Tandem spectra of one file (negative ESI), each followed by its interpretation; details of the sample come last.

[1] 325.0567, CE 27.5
325.0564; 50 "precursor"
169.0143; 100 "C7H5O5-"
168.0065; 12 "C7H4O5-•"
155.0352; 7 "C7H7O4-"
137.0246; 7 "C7H5O3-"
125.0246; 72 "C6H5O3-"
111.0453; 12 "C6H7O2-"
107.0140; 9
93.0347; 29 "C6H5O-"
59.0138; 9 "C2H3O2-"
What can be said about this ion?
Likely formula C14H14O9 ([M-H]-, ion C14H13O9-). Class: Benzene and substituted derivatives. (p = 0.98).
Chance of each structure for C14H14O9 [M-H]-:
  5-Galloylshikimic acid, O=C(O)C1=CC(O)C(O)C(OC(=O)c2cc(O)c(O)c(O)c2)C1, p=0.21
  O=C(O)C1=CC(O)C(OC(=O)c2cc(O)c(O)c(O)c2)C(O)C1, p=0.07
  not listed, p=0.72

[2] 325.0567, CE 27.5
325.0568; 32 "precursor"
169.0143; 100 "C7H5O5-"
168.0064; 14 "C7H4O5-•"
155.0352; 6 "C7H7O4-"
137.0245; 8 "C7H5O3-"
125.0245; 60 "C6H5O3-"
111.0453; 11 "C6H7O2-"
107.0140; 9
93.0346; 26 "C6H5O-"
83.0501; 4 "C5H7O-"
Annotation?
Likely formula C14H14O9 ([M-H]-, ion C14H13O9-). Class: Benzene and substituted derivatives. (p = 0.99).
Chance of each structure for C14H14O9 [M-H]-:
  5-Galloylshikimic acid, O=C(O)C1=CC(O)C(O)C(OC(=O)c2cc(O)c(O)c(O)c2)C1, p=0.21
  O=C(O)C1=CC(O)C(OC(=O)c2cc(O)c(O)c(O)c2)C(O)C1, p=0.07
  not listed, p=0.72

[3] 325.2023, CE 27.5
325.2021; 100 "precursor"
307.1917; 30 "C18H27O4- loss of H2O"
209.1182; 12 "C12H17O3-"
201.1132; 11 "C10H17O4-"
185.1184; 11 "C10H17O3-"
171.1029; 10 "C9H15O3-"
151.1131; 14 "C10H15O-"
137.0973; 27 "C9H13O-"
125.0973; 18 "C8H13O-"
111.0817; 14 "C7H11O-"
What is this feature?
Likely formula C18H30O5 ([M-H]-, ion C18H29O5-). (p = 0.99).

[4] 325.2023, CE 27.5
325.2023; 45 "precursor"
307.1916; 100 "C18H27O4- loss of H2O"
289.1810; 10 "C18H25O3- loss of 2 H2O"
283.0610; 21
209.1184; 81 "C12H17O3-"
197.1186; 17 "C11H17O3-"
185.1185; 17 "C10H17O3-"
171.1029; 22 "C9H15O3-"
153.0924; 20 "C9H13O2-"
127.0766; 18 "C7H11O2-"
What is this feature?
Likely formula C18H30O5 ([M-H]-, ion C18H29O5-). (p = 0.98).

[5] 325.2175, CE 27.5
325.2174; 100 "precursor"
183.0122; 7
164.1162; 5
163.1130; 92 "C11H15O-"
150.1008; 5
149.0973; 90 "C10H13O-"
68.9756; 4
What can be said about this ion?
Likely formula C22H30O2 ([M-H]-, ion C22H29O2-). (p = 1.00).
Chance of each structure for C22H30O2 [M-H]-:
  Cc1cc(Cc2cc(C)cc(C(C)(C)C)c2O)c(O)c(C(C)C)c1, p=0.19
  Cc1cc(Cc2cccc(C(C)(C)C)c2O)c(O)c(C(C)(C)C)c1, p=0.05
  Cc1cc(Cc2cc(C(C)(C)C)ccc2O)c(O)c(C(C)(C)C)c1, p=0.04
  Cc1cc(O)c(C(C)C)cc1Cc1cc(C(C)(C)C)c(O)cc1C, p=0.03
  Cc1cc(C(C)(C)C)cc(Cc2cc(C(C)(C)C)ccc2O)c1O (in silico), p=0.03
  not listed, p=0.66

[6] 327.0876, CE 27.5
327.0879; 100 "precursor"
312.0635; 28 "C17H12O6-•"
311.0563; 99 "C17H11O6- loss of CH4"
309.0413; 8
295.0626; 4 "C17H11O5- loss of CH4O"
294.0537; 4
283.0616; 32 "C16H11O5- loss of C2H4O"
193.0144; 11 "C9H5O5-"
191.0351; 4
117.0328; 6
Annotation?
Likely formula C18H16O6 ([M-H]-, ion C18H15O6-). (p = 1.00).

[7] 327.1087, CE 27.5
165.0558; 100 "C9H9O3-"
165.0192; 5 "C8H5O4-"
164.0482; 30 "C9H8O3-•"
150.0324; 78 "C8H6O3-•"
149.0245; 83 "C8H5O3-"
121.0296; 12 "C7H5O2-"
87.0087; 5 "C3H3O3-"
73.0294; 5 "C3H5O2-"
71.0138; 9 "C3H3O2-"
59.0139; 13 "C2H3O2-"
Which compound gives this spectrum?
Likely formula C15H20O8 ([M-H]-, ion C15H19O8-). (p = 0.98).

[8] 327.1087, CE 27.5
267.0312; 3
166.0590; 4
165.0558; 100 "C9H9O3-"
149.0246; 2
123.0454; 16 "C7H7O2-"
121.0661; 13 "C8H9O-"
118.9421; 4
96.9601; 2
79.0554; 8 "C6H7-"
59.0138; 2
Which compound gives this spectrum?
Likely formula C15H20O8 ([M-H]-, ion C15H19O8-). (p = 0.96).

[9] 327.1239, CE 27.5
327.1238; 100 "precursor"
312.1001; 17 "C18H16O5-•"
311.0925; 5 "C18H15O5- loss of CH4"
270.0898; 18 "C16H14O4-•"
269.0822; 12 "C16H13O4- loss of C3H6O"
240.0429; 5 "C14H8O4-•"
149.0610; 5 "C9H9O2-"
147.0454; 8 "C9H7O2-"
135.0454; 6 "C8H7O2-"
134.0375; 8 "C8H6O2-•"
Annotation?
The ion is C19H19O5-. (p = 1.00).

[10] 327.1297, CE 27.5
327.1298; 43 "precursor"
165.0769; 39 "C6H13O5-"
119.0350; 33 "C4H7O4-"
113.0246; 23 "C5H5O3-"
101.0245; 37 "C4H5O3-"
89.0245; 85 "C3H5O3-"
87.0088; 42 "C3H3O3-"
73.0295; 25 "C3H5O2-"
71.0138; 63 "C3H3O2-"
59.0138; 100 "C2H3O2-"
What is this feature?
The ion is C12H23O10-. (p = 1.00).

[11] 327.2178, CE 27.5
327.2176; 71 "precursor"
312.0641; 10
297.0403; 22
269.0455; 19
185.1185; 59 "C10H17O3-"
173.1183; 60 "C9H17O3-"
171.1028; 100 "C9H15O3-"
159.1027; 25 "C8H15O3-"
148.0530; 15 "C9H8O2-•"
125.0973; 69 "C8H13O-"
Annotation?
Likely formula C18H32O5 ([M-H]-, ion C18H31O5-). (p = 0.95).

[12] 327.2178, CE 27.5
327.2176; 100 "precursor"
312.1003; 4
309.2071; 11 "C18H29O4- loss of H2O"
291.1968; 7 "C18H27O3- loss of 2 H2O"
209.1184; 19 "C12H17O3-"
197.1184; 42 "C11H17O3-"
185.1183; 24 "C10H17O3-"
141.0924; 6 "C8H13O2-"
129.0922; 16 "C7H13O2-"
127.0767; 5 "C7H11O2-"
Identity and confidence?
Likely formula C18H32O5 ([M-H]-, ion C18H31O5-). (p = 0.94).

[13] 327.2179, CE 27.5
327.2176; 100 "precursor"
291.1961; 3 "C18H27O3- loss of 2 H2O"
229.1445; 15 "C12H21O4- loss of C6H10O"
221.1181; 3
211.1341; 24 "C12H19O3-"
183.1395; 5 "C11H19O2-"
171.1027; 24 "C9H15O3-"
97.0660; 6 "C6H9O-"
85.0296; 9 "C4H5O2-"
57.0344; 3
Best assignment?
[M-H]- of FA 18:2;O3, C18H32O5; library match, given at the level the spectrum supports. Compound class: fatty acid.

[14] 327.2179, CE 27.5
327.2177; 100 "precursor"
291.1969; 3 "C18H27O3- loss of 2 H2O"
229.1446; 12 "C12H21O4- loss of C6H10O"
211.1340; 17 "C12H19O3-"
171.1029; 32 "C9H15O3-"
137.0972; 4
97.0660; 4 "C6H9O-"
85.0296; 13 "C4H5O2-"
69.0346; 3
57.0346; 3 "C3H5O-"
What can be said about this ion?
Tentative: FA 18:2;O3 (C18H32O5, [M-H]-).

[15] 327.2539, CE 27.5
327.2541; 100 "precursor"
310.2468; 3
309.2437; 24 "C19H33O3- loss of H2O"
266.2572; 5
265.2537; 69 "C18H33O- loss of CH2O3"
Identity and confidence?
Likely formula C19H36O4 ([M-H]-, ion C19H35O4-). Class: Fatty Acyls. (p = 0.99).
Chance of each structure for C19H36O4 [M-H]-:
  Nonadecandioic acid, O=C(O)CCCCCCCCCCCCCCCCCC(=O)O, p=0.45
  4-propan-2-ylhexadecanedioic acid, CC(C)C(CCCCCCCCCCCC(=O)O)CCC(=O)O, p=0.04
  not listed, p=0.51

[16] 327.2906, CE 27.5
327.2905; 59 "precursor"
59.0138; 100 "C2H3O2-"
Annotation?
The ion is C20H39O3-. (p = 0.97).

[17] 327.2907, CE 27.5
327.2905; 100 "precursor"
309.2798; 1
282.2886; 4
281.2851; 51 "C19H37O- loss of CH2O2"
279.2699; 3 "C19H35O- loss of CH4O2"
185.0075; 2
What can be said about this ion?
The ion is C20H39O3-. Class: Fatty Acyls. (p = 1.00).

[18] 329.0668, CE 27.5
329.0668; 35 "precursor"
180.0384; 4
179.0350; 100 "C9H7O4-"
178.0272; 60 "C9H6O4-•"
177.0919; 2
151.0403; 6 "C8H7O3-"
150.0324; 38 "C8H6O3-•"
137.0246; 7 "C7H5O3-"
136.0167; 6
108.0217; 2
Best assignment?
The ion is C17H13O7-. (p = 0.97).

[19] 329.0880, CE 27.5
187.0102; 5 "C3H7O9-"
165.0556; 5 "C9H9O3-"
161.0456; 9 "C6H9O5-"
150.0561; 9
123.0459; 11 "C7H7O2-"
122.0375; 100 "C7H6O2-•"
113.0245; 5 "C5H5O3-"
101.0245; 6 "C4H5O3-"
71.0138; 9 "C3H3O2-"
59.0138; 5 "C2H3O2-"
Best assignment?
Likely formula C14H18O9 ([M-H]-, ion C14H17O9-). Class: Organooxygen compounds. (p = 0.99).

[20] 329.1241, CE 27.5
209.0456; 5 "C10H9O5-"
168.0748; 4
167.0714; 100 "C9H11O3-"
167.0354; 4
137.0247; 2
123.0456; 2
122.0375; 9
Best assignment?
The ion is C15H21O8-. Class: Organooxygen compounds. (p = 1.00).

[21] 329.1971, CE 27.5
329.1971; 91 "precursor"
311.1861; 11 "C17H27O5- loss of H2O"
267.1972; 6 "C16H27O3- loss of CH2O3"
173.1183; 35 "C9H17O3-"
173.0820; 20 "C8H13O4-"
159.1031; 5 "C8H15O3-"
125.0974; 19 "C8H13O-"
111.0817; 100 "C7H11O-"
83.0503; 16 "C5H7O-"
57.0345; 9 "C3H5O-"
Which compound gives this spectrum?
Likely formula C17H30O6 ([M-H]-, ion C17H29O6-). Class: Fatty Acyls. (p = 0.90).
Chance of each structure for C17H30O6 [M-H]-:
  O=C(O)CCCCCCCOC(=O)CCCCCCCC(=O)O (in silico), p=0.16
  not listed, p=0.84

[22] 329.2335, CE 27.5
329.2335; 84 "precursor"
314.0077; 4
173.1184; 91 "C9H17O3-"
127.1132; 5 "C8H15O-"
126.1008; 4
125.0974; 100 "C8H13O-"
123.0819; 13 "C8H11O-"
97.0660; 18 "C6H9O-"
69.0131; 7
57.0345; 8 "C3H5O-"
What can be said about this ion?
The ion is C18H33O5-. (p = 1.00).

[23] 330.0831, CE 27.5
330.0830; 41 "precursor"
271.0453; 14 "C11H11O8- loss of C2H5NO"
168.0297; 35 "C7H6NO4-"
119.0350; 12 "C4H7O4-"
113.0247; 14 "C5H5O3-"
101.0245; 16 "C4H5O3-"
89.0245; 34 "C3H5O3-"
71.0139; 29 "C3H3O2-"
68.9915; 13
59.0138; 100 "C2H3O2-"
What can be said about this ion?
Likely formula C13H17NO9 ([M-H]-, ion C13H16NO9-). (p = 0.97).
Chance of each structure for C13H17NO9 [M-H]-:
  O=[N+]([O-])c1ccc(O)c(COC2OC(CO)C(O)C(O)C2O)c1 (in silico), p=0.15
  not listed, p=0.85

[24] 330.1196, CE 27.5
330.1194; 21 "precursor"
312.1089; 48 "C14H18NO7- loss of H2O"
176.0716; 8 "C10H10NO2-"
169.0143; 14 "C7H5O5-"
152.0719; 10 "C8H10NO2-"
150.0561; 100 "C8H8NO2-"
136.0769; 15 "C8H10NO-"
122.0613; 40 "C7H8NO-"
87.0087; 22 "C3H3O3-"
59.0138; 13 "C2H3O2-"
Annotation?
Likely formula C14H21NO8 ([M-H]-, ion C14H20NO8-). Class: Pyridines and derivatives. (p = 0.98).
Chance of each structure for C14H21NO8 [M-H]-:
  Pyridoxine + O-Hex, Cc1ncc(COC2OC(CO)C(O)C(O)C2O)c(CO)c1O, p=0.26
  Cc1ncc(COC2(CO)OC(CO)C(O)C2O)c(CO)c1O, p=0.12
  Cc1ncc(COCC2OC(O)C(O)C(O)C2O)c(CO)c1O, p=0.07
  not listed, p=0.55

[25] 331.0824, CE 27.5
180.0396; 4
179.0351; 100 "C9H7O4-"
164.0117; 29
157.0871; 3
136.0170; 8
135.0454; 10 "C8H7O2-"
111.0453; 20 "C6H7O2-"
108.0220; 3
105.0347; 7 "C7H5O-"
79.0190; 27 "C5H3O-"
What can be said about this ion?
Likely formula C17H16O7 ([M-H]-, ion C17H15O7-). (p = 0.94).

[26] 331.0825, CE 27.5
331.0826; 44 "precursor"
208.0331; 4
207.0300; 90 "C10H7O5-"
163.0402; 60 "C9H7O3-"
148.0168; 4
135.0454; 42 "C8H7O2-"
123.0453; 50 "C7H7O2-"
119.0504; 4 "C8H7O-"
108.0218; 100 "C6H4O2-•"
69.0283; 4
Identity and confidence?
The ion is C17H15O7-. (p = 0.99).

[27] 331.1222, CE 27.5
331.1216; 100 "precursor"
243.1061; 50 "C12H19O3S- loss of C3H4O3"
209.1186; 37 "C12H17O3-"
120.9967; 78 "C3H5O3S-"
113.0245; 11 "C5H5O3-"
101.0245; 16 "C4H5O3-"
87.0089; 32 "C3H3O3-"
85.0295; 11 "C4H5O2-"
71.0138; 25 "C3H3O2-"
59.0138; 19 "C2H3O2-"
Annotation?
The ion is C15H23O6S-. (p = 0.93).

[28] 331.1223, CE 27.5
331.1222; 100 "precursor"
316.0214; 2
243.1062; 31 "C12H19O3S- loss of C3H4O3"
209.1185; 16 "C12H17O3-"
207.1022; 5 "C12H15O3-"
147.1181; 4 "C11H15-"
120.9967; 51 "C3H5O3S-"
102.9861; 7 "C3H3O2S-"
87.0088; 33 "C3H3O3-"
69.0147; 8
What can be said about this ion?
The ion is C15H23O6S-. (p = 1.00).

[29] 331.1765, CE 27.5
161.0459; 8 "C6H9O5-"
119.0350; 26 "C4H7O4-"
113.0246; 29 "C5H5O3-"
101.0245; 43 "C4H5O3-"
89.0245; 73 "C3H5O3-"
85.0296; 22 "C4H5O2-"
83.0140; 6 "C4H3O2-"
73.0296; 9 "C3H5O2-"
71.0139; 74 "C3H3O2-"
59.0138; 100 "C2H3O2-"
Identity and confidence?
Likely formula C16H28O7 ([M-H]-, ion C16H27O7-). (p = 0.97).

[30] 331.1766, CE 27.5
331.1768; 16 "precursor"
161.0457; 41 "C6H9O5-"
113.0246; 42 "C5H5O3-"
101.0245; 79 "C4H5O3-"
89.0245; 42 "C3H5O3-"
85.0296; 42 "C4H5O2-"
83.0139; 14 "C4H3O2-"
73.0295; 30 "C3H5O2-"
71.0139; 100 "C3H3O2-"
59.0138; 83 "C2H3O2-"
Identity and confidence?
Likely formula C16H28O7 ([M-H]-, ion C16H27O7-). Class: Prenol lipids. (p = 0.98).

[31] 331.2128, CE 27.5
331.2125; 100 "precursor"
313.2023; 17 "C17H29O5- loss of H2O"
295.1916; 14 "C17H27O4- loss of 2 H2O"
277.1810; 7 "C17H25O3- loss of 3 H2O"
271.1548; 7 "C14H23O5- loss of C3H8O"
233.1913; 10 "C16H25O- loss of CH6O5"
143.0715; 9 "C7H11O3-"
141.0921; 6 "C8H13O2-"
97.0659; 19 "C6H9O-"
59.0138; 9 "C2H3O2-"
What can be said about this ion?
Likely formula C17H32O6 ([M-H]-, ion C17H31O6-). (p = 0.99).
Chance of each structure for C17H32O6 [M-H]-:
  O=C(O)CCCCCCCC(O)C(O)CCCCCCC(=O)O (in silico), p=0.13
  5,9-dihydroxy-2,2,12,12-tetramethyltridecanedioic acid, CC(C)(CCC(O)CCCC(O)CCC(C)(C)C(=O)O)C(=O)O, p=0.03
  not listed, p=0.84

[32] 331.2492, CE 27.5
331.2490; 100 "precursor"
329.2337; 4
313.2388; 9 "C18H33O4- loss of H2O"
271.1553; 4
157.1234; 5 "C9H17O2-"
143.0714; 6 "C7H11O3-"
127.1131; 7 "C8H15O-"
111.0818; 4 "C7H11O-"
97.0660; 12 "C6H9O-"
59.0139; 6 "C2H3O2-"
Identity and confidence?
Likely formula C18H36O5 ([M-H]-, ion C18H35O5-). Class: Fatty Acyls. (p = 0.99).
Chance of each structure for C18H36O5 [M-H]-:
  Isophloionolic acid, O=C(O)CCCCCCCC(O)C(O)CCCCCCCCO, p=0.06
  9,10,11-trihydroxyoctadecanoic acid, CCCCCCCC(O)C(O)C(O)CCCCCCCC(=O)O, p=0.06
  not listed, p=0.88

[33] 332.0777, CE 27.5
332.0777; 100 "precursor"
211.0637; 8 "C13H9NO2-•"
180.0303; 17 "C8H6NO4-"
166.0273; 5 "C8H6O4-•"
163.0279; 5 "C8H5NO3-•"
162.0198; 14
134.0247; 5 "C7H4NO2-"
120.0092; 5
90.0349; 5 "C6H4N-"
65.9985; 6 "C3NO-"
Best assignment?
Likely formula C16H15NO7 ([M-H]-, ion C16H14NO7-). (p = 0.96).

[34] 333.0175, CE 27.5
333.0175; 100 "precursor"
300.9917; 11
289.2009; 2
288.1964; 2
274.0040; 7 "C14H7ClO4-•"
272.9961; 2
239.0347; 3
238.0273; 3
133.0298; 2 "C8H5O2-"
69.0057; 5
Annotation?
The ion is C16H10ClO6-. (p = 0.99).

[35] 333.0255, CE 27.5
290.0396; 8
289.0355; 100 "C14H9O7- loss of CO2"
227.0353; 8 "C13H7O4-"
151.0039; 14
137.0246; 11 "C7H5O3-"
135.0455; 10
125.0246; 28
109.0297; 9
83.0139; 10 "C4H3O2-"
65.0033; 10 "C4HO-"
Annotation?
Likely formula C15H10O9 ([M-H]-, ion C15H9O9-). (p = 0.98).
Chance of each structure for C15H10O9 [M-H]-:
  O=C(O)CC1OC(=O)C=C1c1c(O)c2c(O)cc(O)cc2oc1=O, p=0.11
  O=C(O)CC1OC(=O)C=C1c1oc2cc(O)cc(O)c2c(=O)c1O, p=0.06
  not listed, p=0.83

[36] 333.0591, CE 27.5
333.0601; 84 "precursor"
241.0120; 37 "C6H10O8P- loss of C3H8O3"
171.0068; 9 "C3H8O6P-"
159.0110; 14
152.9960; 77 "C3H6O5P-"
115.0037; 13 "C4H3O4-"
111.0089; 22 "C5H3O3-"
103.9203; 5
96.9697; 20 "H2O4P-"
78.9591; 100 "O3P-"
Which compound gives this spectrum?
Likely formula C9H19O11P ([M-H]-, ion C9H18O11P-). (p = 0.98).
Chance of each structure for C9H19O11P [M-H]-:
  Glycerylphosphoinositol, O=P(O)(OCC(O)CO)OC1C(O)C(O)C(O)C(O)C1O, p=0.33
  O=P(O)(OC(CO)CO)OC1C(O)C(O)C(O)C(O)C1O (in silico), p=0.05
  not listed, p=0.62

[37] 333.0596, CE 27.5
333.0594; 79 "precursor"
259.0233; 2
241.0119; 36 "C6H10O8P- loss of C3H8O3"
171.0066; 8 "C3H8O6P-"
152.9960; 73 "C3H6O5P-"
96.9697; 17 "H2O4P-"
78.9591; 100 "O3P-"
Annotation?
Likely formula C9H19O11P ([M-H]-, ion C9H18O11P-). Class: Glycerophospholipids. (p = 0.99).
Chance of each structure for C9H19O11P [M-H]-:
  Glycerylphosphoinositol, O=P(O)(OCC(O)CO)OC1C(O)C(O)C(O)C(O)C1O, p=0.49
  O=P(O)(OCC(O)CO)OC1OC(CO)C(O)C(O)C1O, p=0.07
  O=P(O)(OC(CO)CO)OC1C(O)C(O)C(O)C(O)C1O (in silico), p=0.03
  not listed, p=0.41

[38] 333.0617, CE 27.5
333.0619; 78 "precursor"
315.0511; 100 "C16H11O7- loss of H2O"
289.0713; 18 "C15H13O6- loss of CO2"
229.0505; 17 "C13H9O4-"
181.0142; 14 "C8H5O5-"
165.0194; 32 "C8H5O4-"
163.0038; 62
125.0246; 14 "C6H5O3-"
123.0454; 14 "C7H7O2-"
109.0295; 22 "C6H5O2-"
What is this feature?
Likely formula C16H14O8 ([M-H]-, ion C16H13O8-). (p = 1.00).

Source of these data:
Species named by the depositors: Callistemon rigidus
MS platform: Q Exactive
Project: Reference metabolome of Callistemon rigidus, several tissues, redundant spectra removed
